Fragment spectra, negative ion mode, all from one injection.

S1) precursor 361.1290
TRACE [below 5%]: m/z 66.888	74.951	81.940	109.028	120.946	147.044	150.031	159.044	173.059	178.063	216.135	280.071	284.909	304.284	331.119 [C18H19O6-]
MINOR [5-20%]: m/z 136.015	179.070	216.159	268.074 [C16H12O4-•]	301.108 [C17H17O5-]	313.108 [C18H17O5-]
MAJOR [20-50%]: m/z 137.023	151.039	161.060	176.047
DOMINANT [above 50% of base peak]: m/z 177.055 [C10H9O3-]	283.097 [C17H15O4-]
-> Ion formula C19H21O7-; adduct and structure open. Class: Furanoid lignans.

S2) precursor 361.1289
TRACE [below 5%]: m/z 108.021	109.028	150.031	163.039	171.044	173.060	189.055	279.066	298.084
MINOR [5-20%]: m/z 123.044	136.015	137.023	147.044	159.044	161.060	176.047	177.055	178.062	179.070 [C10H11O3-]	268.074 [C16H12O4-•]	280.074	282.089	295.097 [C18H15O4-]	301.108 [C17H17O5-]	331.118 [C18H19O6-]
MAJOR [20-50%]: m/z 151.039	313.108 [C18H17O5-]
DOMINANT [above 50% of base peak]: m/z 283.097 [C17H15O4-]
-> Ion formula C19H21O7-; adduct and structure open. Class: Furanoid lignans.

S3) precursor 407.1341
TRACE [below 5%]: m/z 57.894	109.028	123.044	136.016	147.043	149.060	150.031	173.060	176.047	178.063	208.788	280.073	282.090	282.184	331.164
MINOR [5-20%]: m/z 137.023	159.044	161.059	177.055 [C10H9O3-]	179.070	268.074	295.097 [C18H15O4-]
MAJOR [20-50%]: m/z 151.039	301.107
DOMINANT [above 50% of base peak]: m/z 283.097 [C17H15O4-]	313.108 [C18H17O5-]	331.118 [C18H19O6-]
-> C20H23O9-; most likely C19H22O7 as [M+HCOO]-. No structure assigned.
Possible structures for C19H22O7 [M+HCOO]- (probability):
7-Hydroxytaxiresinol, COc1cc(C(O)C2COC(c3ccc(O)c(O)c3)C2CO)ccc1O (0.08)
COc1cc(C2OCC(C(O)c3ccc(O)c(O)c3)C2CO)ccc1O (0.03)
none of these (0.89)

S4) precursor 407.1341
TRACE [below 5%]: m/z 58.014	109.028	136.015	149.866	159.044	171.044	177.054	178.062	179.071	217.006	217.028	268.074	280.073	282.089	283.061	304.277	331.077	377.965
MINOR [5-20%]: m/z 137.023	161.060	295.096
MAJOR [20-50%]: m/z 151.039	301.109 [C17H17O5-]
DOMINANT [above 50% of base peak]: m/z 283.097 [C17H15O4-]	313.108 [C18H17O5-]	331.118 [C18H19O6-]
-> C20H23O9-; most likely C19H22O7 as [M+HCOO]-. No structure assigned.
Possible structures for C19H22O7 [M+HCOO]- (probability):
7-Hydroxytaxiresinol, COc1cc(C(O)C2COC(c3ccc(O)c(O)c3)C2CO)ccc1O (0.08)
COc1cc(C2OCC(C(O)c3ccc(O)c(O)c3)C2CO)ccc1O (0.03)
none of these (0.89)

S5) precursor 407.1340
TRACE [below 5%]: m/z 123.044	136.015	159.044	173.060	178.062	179.070	216.859	268.073	275.236	280.075	282.090	283.061	313.145	354.947
MINOR [5-20%]: m/z 137.023	161.060 [C10H9O2-]	177.055 [C10H9O3-]	217.017	295.098 [C18H15O4-]
MAJOR [20-50%]: m/z 151.039	301.108 [C17H17O5-]	331.118 [C18H19O6-]
DOMINANT [above 50% of base peak]: m/z 283.097 [C17H15O4-]	313.107 [C18H17O5-]
-> C20H23O9-; most likely C19H22O7 as [M+HCOO]-. No structure assigned.
Possible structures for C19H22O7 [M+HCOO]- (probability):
7-Hydroxytaxiresinol, COc1cc(C(O)C2COC(c3ccc(O)c(O)c3)C2CO)ccc1O (0.08)
COc1cc(C2OCC(C(O)c3ccc(O)c(O)c3)C2CO)ccc1O (0.03)
none of these (0.89)

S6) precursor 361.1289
TRACE [below 5%]: m/z 108.020	109.028	163.039	171.044	191.070	216.152	279.066	298.084
MINOR [5-20%]: m/z 123.044	136.015	147.044	159.044	161.060	173.059	176.047	177.055	178.062	179.070 [C10H11O3-]	268.074 [C16H12O4-•]	280.074	282.090	295.097 [C18H15O4-]	301.108 [C17H17O5-]	331.118 [C18H19O6-]
MAJOR [20-50%]: m/z 137.023	313.108 [C18H17O5-]
DOMINANT [above 50% of base peak]: m/z 151.039	283.097 [C17H15O4-]
-> Ion formula C19H21O7-; adduct and structure open. Class: Furanoid lignans.

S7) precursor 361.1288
TRACE [below 5%]: m/z 109.028	150.031	158.036	171.044	173.059	191.070	216.146	279.065	298.085
MINOR [5-20%]: m/z 123.044	136.015	147.044	159.044	161.059	176.047	177.055	178.062	179.070	268.074 [C16H12O4-•]	280.073 [C17H12O4-•]	282.089	295.097 [C18H15O4-]	301.107 [C17H17O5-]	331.118 [C18H19O6-]
MAJOR [20-50%]: m/z 137.023	313.108 [C18H17O5-]
DOMINANT [above 50% of base peak]: m/z 151.039	283.097 [C17H15O4-]
-> Ion formula C19H21O7-; adduct and structure open. Class: Furanoid lignans.

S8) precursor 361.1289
TRACE [below 5%]: m/z 147.044	150.030	163.038	171.044	189.054	191.070	279.066	298.083
MINOR [5-20%]: m/z 109.028	123.044	136.015	159.044	173.060 [C11H9O2-]	176.047	177.054	178.062	179.070	268.074 [C16H12O4-•]	280.073	282.090	295.097 [C18H15O4-]	301.108 [C17H17O5-]	331.118 [C18H19O6-]
MAJOR [20-50%]: m/z 137.023	151.039	161.059	313.108 [C18H17O5-]
DOMINANT [above 50% of base peak]: m/z 283.097 [C17H15O4-]
-> Ion formula C19H21O7-; adduct and structure open. Class: Furanoid lignans.

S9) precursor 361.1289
TRACE [below 5%]: m/z 109.028	149.059	163.039	171.044	173.059	279.066	283.125	298.083
MINOR [5-20%]: m/z 123.044	136.015	137.023	147.044	159.044 [C10H7O2-]	176.047	177.055 [C10H9O3-]	178.062	179.071 [C10H11O3-]	216.154	268.073 [C16H12O4-•]	280.073 [C17H12O4-•]	282.090	295.096	301.107 [C17H17O5-]	331.118 [C18H19O6-]
MAJOR [20-50%]: m/z 151.039	161.060	313.108 [C18H17O5-]
DOMINANT [above 50% of base peak]: m/z 283.097 [C17H15O4-]
-> Ion formula C19H21O7-; adduct and structure open. Class: Furanoid lignans.

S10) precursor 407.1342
MINOR [5-20%]: m/z 56.029	301.108 [C17H17O5-]
MAJOR [20-50%]: m/z 151.038	217.014
DOMINANT [above 50% of base peak]: m/z 283.097 [C17H15O4-]	313.107	331.118 [C18H19O6-]
-> C20H23O9-; most likely C19H22O7 as [M+HCOO]-. No structure assigned.
Possible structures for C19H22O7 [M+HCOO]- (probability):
7-Hydroxytaxiresinol, COc1cc(C(O)C2COC(c3ccc(O)c(O)c3)C2CO)ccc1O (0.08)
COc1cc(C2OCC(C(O)c3ccc(O)c(O)c3)C2CO)ccc1O (0.03)
none of these (0.89)

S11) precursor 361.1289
TRACE [below 5%]: m/z 108.021	109.028	147.044	150.031	173.059	178.063	191.070	216.146	279.064	283.061	298.086
MINOR [5-20%]: m/z 123.044	136.016	137.023	159.043	161.059	176.046	179.071 [C10H11O3-]	268.074 [C16H12O4-•]	280.073	282.090	295.097 [C18H15O4-]	301.108 [C17H17O5-]	331.119 [C18H19O6-]
MAJOR [20-50%]: m/z 177.054	313.108 [C18H17O5-]
DOMINANT [above 50% of base peak]: m/z 151.039	283.097 [C17H15O4-]
-> Ion formula C19H21O7-; adduct and structure open. Class: Furanoid lignans.

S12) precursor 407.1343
MINOR [5-20%]: m/z 163.894	236.887
MAJOR [20-50%]: m/z 331.117
DOMINANT [above 50% of base peak]: m/z 151.039	283.097 [C17H15O4-]	313.108 [C18H17O5-]
-> C20H23O9-; most likely C19H22O7 as [M+HCOO]-. No structure assigned.
Possible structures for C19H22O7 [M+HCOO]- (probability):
7-Hydroxytaxiresinol, COc1cc(C(O)C2COC(c3ccc(O)c(O)c3)C2CO)ccc1O (0.08)
COc1cc(C2OCC(C(O)c3ccc(O)c(O)c3)C2CO)ccc1O (0.03)
none of these (0.89)

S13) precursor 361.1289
TRACE [below 5%]: m/z 108.020	109.028	123.044	147.043	173.060	176.047	189.054	191.071	245.299	259.163	279.065	298.085
MINOR [5-20%]: m/z 136.015	137.023	159.044	161.060	177.055 [C10H9O3-]	178.063	179.071 [C10H11O3-]	268.074 [C16H12O4-•]	280.074	282.089	295.097 [C18H15O4-]	301.107	331.119 [C18H19O6-]
MAJOR [20-50%]: m/z 313.108 [C18H17O5-]
DOMINANT [above 50% of base peak]: m/z 151.039	283.097 [C17H15O4-]
-> Ion formula C19H21O7-; adduct and structure open. Class: Furanoid lignans.

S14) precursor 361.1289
TRACE [below 5%]: m/z 108.020	109.028	147.044	150.031	161.952	171.043	233.056	283.061	298.083
MINOR [5-20%]: m/z 123.043	136.015	159.044	173.060 [C11H9O2-]	176.046	177.055	178.063	179.070	268.074 [C16H12O4-•]	280.073 [C17H12O4-•]	282.089	295.097 [C18H15O4-]	301.107	331.119 [C18H19O6-]
MAJOR [20-50%]: m/z 137.023	161.060	313.108 [C18H17O5-]
DOMINANT [above 50% of base peak]: m/z 151.039	283.097 [C17H15O4-]
-> Ion formula C19H21O7-; adduct and structure open. Class: Furanoid lignans.

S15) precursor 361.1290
TRACE [below 5%]: m/z 97.868	109.028	147.043	171.043	173.060	178.063	179.069	222.022	279.064	283.061	298.084	304.271
MINOR [5-20%]: m/z 123.044	136.015	137.023	159.044	176.047	177.055	268.074 [C16H12O4-•]	280.074 [C17H12O4-•]	282.089	295.098 [C18H15O4-]	301.108 [C17H17O5-]	331.118 [C18H19O6-]
MAJOR [20-50%]: m/z 161.060	313.107 [C18H17O5-]
DOMINANT [above 50% of base peak]: m/z 151.039	283.097 [C17H15O4-]
-> Ion formula C19H21O7-; adduct and structure open. Class: Furanoid lignans.

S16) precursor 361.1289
TRACE [below 5%]: m/z 123.043	147.043	171.043	178.063	283.061	298.087
MINOR [5-20%]: m/z 136.015	159.044	161.059	176.046	177.055	179.070	268.073	280.074	282.088	295.095	301.108 [C17H17O5-]	331.117
MAJOR [20-50%]: m/z 137.023	151.039	313.108 [C18H17O5-]
DOMINANT [above 50% of base peak]: m/z 283.097 [C17H15O4-]
-> Ion formula C19H21O7-; adduct and structure open. Class: Furanoid lignans.

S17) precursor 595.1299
TRACE [below 5%]: m/z 151.002	178.998	255.029	271.024	299.944
MINOR [5-20%]: m/z 301.035 [C15H9O7-]
DOMINANT [above 50% of base peak]: m/z 300.027 [C15H8O7-•]
-> C26H27O16-; most likely C26H28O16 as [M-H]-. No structure assigned. Class: Flavonoids.
Possible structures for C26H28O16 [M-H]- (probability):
Quercetin 3-sambubioside, O=c1c(OC2OC(CO)C(O)C(O)C2OC2OCC(O)C(O)C2O)c(-c2ccc(O)c(O)c2)oc2cc(O)cc(O)c12 (0.14)
none of these (0.86)

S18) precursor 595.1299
TRACE [below 5%]: m/z 75.005	151.002	178.998	255.029	271.024	299.020	300.110
MINOR [5-20%]: m/z 301.035 [C15H9O7-]
DOMINANT [above 50% of base peak]: m/z 300.027 [C15H8O7-•]
-> C26H27O16-; most likely C26H28O16 as [M-H]-. No structure assigned. Class: Flavonoids.
Possible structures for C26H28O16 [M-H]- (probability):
Quercetin 3-sambubioside, O=c1c(OC2OC(CO)C(O)C(O)C2OC2OCC(O)C(O)C2O)c(-c2ccc(O)c(O)c2)oc2cc(O)cc(O)c12 (0.14)
none of these (0.86)

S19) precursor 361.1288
TRACE [below 5%]: m/z 54.993	121.028	150.030	159.044	173.058	176.047	178.062	179.070	241.060	282.090	298.083
MINOR [5-20%]: m/z 123.044	136.016	137.023 [C7H5O3-]	161.059	177.055	216.158	268.073	280.074 [C17H12O4-•]	295.097 [C18H15O4-]	301.107 [C17H17O5-]	331.118 [C18H19O6-]
MAJOR [20-50%]: m/z 151.039	313.107
DOMINANT [above 50% of base peak]: m/z 283.097 [C17H15O4-]
-> Ion formula C19H21O7-; adduct and structure open. Class: Furanoid lignans.

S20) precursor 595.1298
TRACE [below 5%]: m/z 63.023	65.002	83.012	121.028	135.007	163.002	164.010	183.044	187.039	198.031	199.039	201.018	211.040	215.034	216.042	216.178	226.026	254.021	299.018
MINOR [5-20%]: m/z 107.012	108.020	148.015	151.002	227.034 [C13H7O4-]	300.027
MAJOR [20-50%]: m/z 243.029 [C13H7O5-]	255.029
DOMINANT [above 50% of base peak]: m/z 271.024
-> C26H27O16-; most likely C26H28O16 as [M-H]-. No structure assigned. Class: Flavonoids.
Possible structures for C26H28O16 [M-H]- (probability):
Quercetin 3-sambubioside, O=c1c(OC2OC(CO)C(O)C(O)C2OC2OCC(O)C(O)C2O)c(-c2ccc(O)c(O)c2)oc2cc(O)cc(O)c12 (0.13)
O=c1c(OC2OC(CO)C(O)C(O)C2OC2OC(CO)C(O)C2O)c(-c2ccc(O)c(O)c2)oc2cc(O)cc(O)c12 (0.08)
none of these (0.79)

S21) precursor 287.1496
MINOR [5-20%]: m/z 58.917	59.013	73.028	130.083	145.050 [C6H9O4-]	207.138	215.081	225.149 [C13H21O3-]	227.129 [C12H19O4-]	251.126
MAJOR [20-50%]: m/z 141.091
DOMINANT [above 50% of base peak]: m/z 269.139 [C14H21O5-]	287.150 [C14H23O6- (precursor)]
-> Ion formula C14H23O6-; adduct and structure open. Class: Fatty Acyls.

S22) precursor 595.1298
TRACE [below 5%]: m/z 75.005	178.998	243.029 [C13H7O5-]	254.022	272.032	300.109	301.034
MINOR [5-20%]: m/z 151.002
MAJOR [20-50%]: m/z 255.029	271.024
DOMINANT [above 50% of base peak]: m/z 300.027 [C15H8O7-•]
-> C26H27O16-; most likely C26H28O16 as [M-H]-. No structure assigned. Class: Flavonoids.
Possible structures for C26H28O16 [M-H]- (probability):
Quercetin 3-sambubioside, O=c1c(OC2OC(CO)C(O)C(O)C2OC2OCC(O)C(O)C2O)c(-c2ccc(O)c(O)c2)oc2cc(O)cc(O)c12 (0.20)
O=c1c(OC2OC(CO)C(O)C(O)C2OC2OC(CO)C(O)C2O)c(-c2ccc(O)c(O)c2)oc2cc(O)cc(O)c12 (0.10)
O=c1c(OC2OC(CO)C(O)C2OC2OC(CO)C(O)C(O)C2O)c(-c2ccc(O)c(O)c2)oc2cc(O)cc(O)c12 (0.04)
none of these (0.66)
